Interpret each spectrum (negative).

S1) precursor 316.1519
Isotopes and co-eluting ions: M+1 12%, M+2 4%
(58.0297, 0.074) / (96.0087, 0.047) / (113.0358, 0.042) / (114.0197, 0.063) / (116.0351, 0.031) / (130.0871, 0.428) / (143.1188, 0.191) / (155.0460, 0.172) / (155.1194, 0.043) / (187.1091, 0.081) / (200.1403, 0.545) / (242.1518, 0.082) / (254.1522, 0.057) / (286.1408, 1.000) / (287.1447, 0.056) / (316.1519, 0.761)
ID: Likely formula C13H23N3O6 ([M-H]-, ion C13H22N3O6-). Retention 314 s. Collision energy 30.
Peak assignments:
58.0297 C2H4NO-
96.0087 C4H2NO2-
113.0358 C4H5N2O2-
114.0197 C4H4NO3-
130.0871 C6H12NO2- (C7H10N2O4 lost)
143.1188 C7H15N2O- (C6H7NO5 lost)
155.0460 C6H7N2O3- (C7H15NO3 lost)
155.1194 C8H15N2O- (C5H7NO5 lost)
187.1091 C8H15N2O3- (C5H7NO3 lost)
200.1403 C9H18N3O2- (C4H4O4 lost)
286.1408 C12H20N3O5- (CH2O lost)
316.1519 precursor

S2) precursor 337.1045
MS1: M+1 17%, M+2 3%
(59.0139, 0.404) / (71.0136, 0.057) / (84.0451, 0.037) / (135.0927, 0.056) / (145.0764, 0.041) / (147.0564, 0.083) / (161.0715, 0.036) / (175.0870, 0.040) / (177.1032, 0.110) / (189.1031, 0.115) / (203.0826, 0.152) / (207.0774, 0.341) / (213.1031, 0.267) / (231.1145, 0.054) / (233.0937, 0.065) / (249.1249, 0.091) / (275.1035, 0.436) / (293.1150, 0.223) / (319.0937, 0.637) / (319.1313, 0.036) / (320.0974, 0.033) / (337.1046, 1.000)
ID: Ion formula probably C15H17N2O7-. Retention 316 s. Collision energy 30.
Peak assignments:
59.0139 C2H3O2-
71.0136 C3H3O2-
84.0451 C4H6NO-
135.0927 C8H11N2-
145.0764 C9H9N2- (C6H8O7 lost)
147.0564 C8H7N2O- (C7H10O6 lost)
161.0715 C9H9N2O- (C6H8O6 lost)
175.0870 C10H11N2O- (C5H6O6 lost)
177.1032 C10H13N2O- (C5H4O6 lost)
189.1031 C11H13N2O- (C4H4O6 lost)
203.0826 C11H11N2O2- (C4H6O5 lost)
207.0774 C10H11N2O3- (C5H6O4 lost)
213.1031 C13H13N2O- (C2H4O6 lost)
231.1145 C13H15N2O2- (C2H2O5 lost)
233.0937 C12H13N2O3- (C3H4O4 lost)
249.1249 C13H17N2O3- (C2O4 lost)
275.1035 C14H15N2O4- (CH2O3 lost)
293.1150 C14H17N2O5- (CO2 lost)
319.0937 C15H15N2O6- (H2O lost)
337.1046 precursor

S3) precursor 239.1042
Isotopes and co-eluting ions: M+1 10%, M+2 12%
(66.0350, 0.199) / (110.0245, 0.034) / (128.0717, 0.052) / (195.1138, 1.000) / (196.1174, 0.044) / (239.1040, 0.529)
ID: Likely formula C11H16N2O4 ([M-H]-, ion C11H15N2O4-). Likely class: Carboxylic acids and derivatives. Retention 305 s. Collision energy 30.
Candidates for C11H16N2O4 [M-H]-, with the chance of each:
NC(CCCCn1cccc1C(=O)O)C(=O)O (in silico), p=0.17
other, p=0.83
Peak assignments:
66.0350 C4H4N- (C7H11NO4 lost)
128.0717 C6H10NO2- (C5H5NO2 lost)
195.1138 C10H15N2O2- (CO2 lost)
239.1040 precursor

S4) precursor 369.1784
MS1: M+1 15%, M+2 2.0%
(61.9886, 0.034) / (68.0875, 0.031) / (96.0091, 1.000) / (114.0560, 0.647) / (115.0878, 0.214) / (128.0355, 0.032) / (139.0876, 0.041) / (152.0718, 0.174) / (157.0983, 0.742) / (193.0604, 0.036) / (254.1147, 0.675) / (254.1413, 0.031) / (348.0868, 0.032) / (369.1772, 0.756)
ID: The ion is C16H25N4O6-. Retention 309 s. Collision energy 30.
Peak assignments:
96.0091 C4H2NO2-
114.0560 C5H8NO2-
115.0878 C5H11N2O-
139.0876 C7H11N2O-
152.0718 C8H10NO2-
157.0983 C7H13N2O2-
254.1147 C11H16N3O4- (C5H9NO2 lost)
369.1772 precursor

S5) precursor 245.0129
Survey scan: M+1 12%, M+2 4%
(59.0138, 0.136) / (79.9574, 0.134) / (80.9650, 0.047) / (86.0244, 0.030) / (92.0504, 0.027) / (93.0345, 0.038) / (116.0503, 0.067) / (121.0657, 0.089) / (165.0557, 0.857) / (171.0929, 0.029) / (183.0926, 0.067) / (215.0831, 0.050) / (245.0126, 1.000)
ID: Likely formula C9H10O6S ([M-H]-, ion C9H9O6S-). Retention 309 s. Collision energy 30.
Candidates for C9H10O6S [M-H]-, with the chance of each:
2-[4-(sulfooxy)phenyl]propanoic acid, CC(C(=O)O)c1ccc(OS(=O)(=O)O)cc1, p=0.13
3-[4-(sulfooxy)phenyl]propanoic acid, O=C(O)CCc1ccc(OS(=O)(=O)O)cc1, p=0.12
3-(3-Hydroxyphenyl)propionic acid sulfate, O=C(O)CCc1cccc(OS(=O)(=O)O)c1, p=0.11
other, p=0.64
Peak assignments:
59.0138 C2H3O2- (C7H6O4S lost)
80.9650 HO3S- (C9H8O3 lost)
93.0345 C6H5O- (C3H4O5S lost)
121.0657 C8H9O- (CO5S lost)
165.0557 C9H9O3- (SO3 lost)
245.0126 precursor

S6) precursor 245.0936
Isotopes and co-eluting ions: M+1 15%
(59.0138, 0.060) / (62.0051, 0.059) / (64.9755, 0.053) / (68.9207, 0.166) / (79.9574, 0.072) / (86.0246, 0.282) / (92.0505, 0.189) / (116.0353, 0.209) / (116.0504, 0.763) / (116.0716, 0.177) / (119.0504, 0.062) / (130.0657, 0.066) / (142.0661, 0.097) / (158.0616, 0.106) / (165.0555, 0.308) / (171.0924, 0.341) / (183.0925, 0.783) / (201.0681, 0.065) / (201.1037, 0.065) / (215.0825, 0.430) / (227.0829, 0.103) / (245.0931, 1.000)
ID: Likely formula C13H14N2O3 ([M-H]-, ion C13H13N2O3-). Retention 316 s. Collision energy 30.
Candidates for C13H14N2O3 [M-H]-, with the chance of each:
O=C(O)C1Cc2c([nH]c3ccccc23)C(CO)N1, p=0.38
O=C(O)C(Cc1c[nH]c2ccccc12)N=CCO, p=0.06
other, p=0.56
Peak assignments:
59.0138 C2H3O2- (C11H10N2O lost)
86.0246 C3H4NO2- (C10H9NO lost)
92.0505 C6H6N- (C7H7NO3 lost)
116.0353 C4H6NO3- (C9H7N lost)
116.0504 C8H6N- (C5H7NO3 lost)
119.0504 C8H7O- (C5H6N2O2 lost)
130.0657 C9H8N- (C4H5NO3 lost)
142.0661 C10H8N- (C3H5NO3 lost)
158.0616 C10H8NO- (C3H5NO2 lost)
165.0555 C9H9O3- (C4H4N2 lost)
171.0924 C11H11N2- (C2H2O3 lost)
183.0925 C12H11N2- (CH2O3 lost)
201.1037 C12H13N2O- (CO2 lost)
215.0825 C12H11N2O2- (CH2O lost)
227.0829 C13H11N2O2- (H2O lost)
245.0931 precursor

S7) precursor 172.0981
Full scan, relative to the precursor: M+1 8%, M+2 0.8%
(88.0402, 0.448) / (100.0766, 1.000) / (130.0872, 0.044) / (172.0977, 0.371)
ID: Likely formula C8H15NO3 ([M-H]-, ion C8H14NO3-). Retention 317 s. Collision energy 30.
Candidates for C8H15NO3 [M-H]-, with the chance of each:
isovalerylalanine, CC(C)CC(=O)NC(C)C(=O)O, p=0.12
other, p=0.88
Peak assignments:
88.0402 C3H6NO2- (C5H8O lost)
100.0766 C5H10NO- (C3H4O2 lost)
130.0872 C6H12NO2- (C2H2O lost)
172.0977 precursor

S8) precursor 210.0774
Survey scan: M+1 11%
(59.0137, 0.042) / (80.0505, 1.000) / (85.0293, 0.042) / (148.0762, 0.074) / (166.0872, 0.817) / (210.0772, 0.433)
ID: Likely formula C10H13NO4 ([M-H]-, ion C10H12NO4-). Retention 317 s. Collision energy 30.
Peak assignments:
59.0137 C2H3O2- (C8H9NO2 lost)
80.0505 C5H6N- (C5H6O4 lost)
85.0293 C4H5O2- (C6H7NO2 lost)
148.0762 C9H10NO- (CH2O3 lost)
166.0872 C9H12NO2- (CO2 lost)
210.0772 precursor

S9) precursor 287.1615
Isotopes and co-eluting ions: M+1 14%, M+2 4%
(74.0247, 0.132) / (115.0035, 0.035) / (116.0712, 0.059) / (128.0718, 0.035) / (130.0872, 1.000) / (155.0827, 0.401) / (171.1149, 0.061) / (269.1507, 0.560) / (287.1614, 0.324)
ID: Likely formula C13H24N2O5 ([M-H]-, ion C13H23N2O5-). Likely class: Carboxylic acids and derivatives. Retention 317 s. Collision energy 30.
Peak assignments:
74.0247 C2H4NO2-
116.0712 C5H10NO2- (C8H13NO3 lost)
130.0872 C6H12NO2- (C7H11NO3 lost)
155.0827 C7H11N2O2- (C6H12O3 lost)
269.1507 C13H21N2O4- (H2O lost)
287.1614 precursor

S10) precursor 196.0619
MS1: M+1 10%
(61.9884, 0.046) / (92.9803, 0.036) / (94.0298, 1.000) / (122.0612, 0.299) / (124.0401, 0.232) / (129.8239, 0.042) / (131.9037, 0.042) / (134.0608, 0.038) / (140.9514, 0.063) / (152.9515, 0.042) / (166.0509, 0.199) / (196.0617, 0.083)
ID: Likely formula C9H11NO4 ([M-H]-, ion C9H10NO4-). Retention 309 s. Collision energy 30.
Candidates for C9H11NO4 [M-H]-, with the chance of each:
alapyridaine, CC(C(=O)[O-])[n+]1cc(O)ccc1CO, p=0.06
2-[2-formyl-5-(hydroxymethyl)pyrrol-1-yl]propanoic acid, CC(C(=O)O)n1c(C=O)ccc1CO (in silico), p=0.03
CCn1cc(C(=O)O)c(=O)cc1CO (in silico), p=0.03
other, p=0.88
Peak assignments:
94.0298 C5H4NO- (C4H6O3 lost)
122.0612 C7H8NO- (C2H2O3 lost)
124.0401 C6H6NO2- (C3H4O2 lost)
166.0509 C8H8NO3- (CH2O lost)
196.0617 precursor

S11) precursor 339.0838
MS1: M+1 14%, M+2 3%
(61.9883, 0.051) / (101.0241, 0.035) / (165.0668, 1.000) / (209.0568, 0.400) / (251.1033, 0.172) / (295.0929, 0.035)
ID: Level 4: C14H16N2O8 | [M-H]-. Retention 306 s. Collision energy 30.
Peak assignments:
165.0668 C8H9N2O2- (C6H6O6 lost)
209.0568 C9H9N2O4- (C5H6O4 lost)
251.1033 C12H15N2O4- (C2O4 lost)

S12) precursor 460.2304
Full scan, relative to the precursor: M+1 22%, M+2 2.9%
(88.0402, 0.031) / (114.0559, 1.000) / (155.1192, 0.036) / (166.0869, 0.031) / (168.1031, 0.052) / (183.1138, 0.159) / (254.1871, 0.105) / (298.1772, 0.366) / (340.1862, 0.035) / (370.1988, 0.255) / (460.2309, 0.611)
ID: Likely formula C20H35N3O9 ([M-H]-, ion C20H34N3O9-). Likely class: Carboxylic acids and derivatives. Retention 307 s. Collision energy 30.
Candidates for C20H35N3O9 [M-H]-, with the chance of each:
CC(C)CC(NCC(=O)C(O)C(O)C(O)CO)C(=O)NC(C)C(=O)N1CCCC1C(=O)O (in silico), p=0.04
CCC(C)C(NCC(=O)C(O)C(O)C(O)CO)C(=O)NC(C)C(=O)N1CCCC1C(=O)O (in silico), p=0.04
CCC(C)C(NC(=O)C(C)NCC(=O)C(O)C(O)C(O)CO)C(=O)N1CCCC1C(=O)O (in silico), p=0.04
CC(C)CC(NC(=O)C(C)NCC(=O)C(O)C(O)C(O)CO)C(=O)N1CCCC1C(=O)O (in silico), p=0.03
other, p=0.85
Peak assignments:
114.0559 C5H8NO2-
168.1031 C9H14NO2-
183.1138 C9H15N2O2-
254.1871 C13H24N3O2-
298.1772 C14H24N3O4- (C6H10O5 lost)
370.1988 C17H28N3O6- (C3H6O3 lost)
460.2309 precursor

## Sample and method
Mass spectrometer: Thermo Scientific Q Exactive Plus
Repository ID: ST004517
